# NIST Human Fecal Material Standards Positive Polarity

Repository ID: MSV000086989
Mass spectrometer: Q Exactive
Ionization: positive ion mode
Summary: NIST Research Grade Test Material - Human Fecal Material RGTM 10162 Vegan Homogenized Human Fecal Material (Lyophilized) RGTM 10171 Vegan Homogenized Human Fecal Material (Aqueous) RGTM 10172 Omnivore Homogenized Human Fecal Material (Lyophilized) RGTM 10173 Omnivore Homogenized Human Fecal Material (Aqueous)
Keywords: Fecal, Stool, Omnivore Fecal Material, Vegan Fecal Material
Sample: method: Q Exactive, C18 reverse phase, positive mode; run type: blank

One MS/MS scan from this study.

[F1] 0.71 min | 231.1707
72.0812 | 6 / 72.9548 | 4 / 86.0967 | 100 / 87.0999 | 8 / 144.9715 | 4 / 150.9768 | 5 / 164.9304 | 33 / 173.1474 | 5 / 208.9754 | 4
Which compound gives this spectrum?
C11H23N2O3+; most likely C11H22N2O3 as [M+H]+. No structure assigned. Likely class: Carboxylic acids and derivatives. (p = 0.93).
Ranked candidates for C11H22N2O3 [M+H]+: Leucylvaline, CC(C)CC(N)C(=O)NC(C(=O)O)C(C)C, p=0.20; not listed, p=0.80
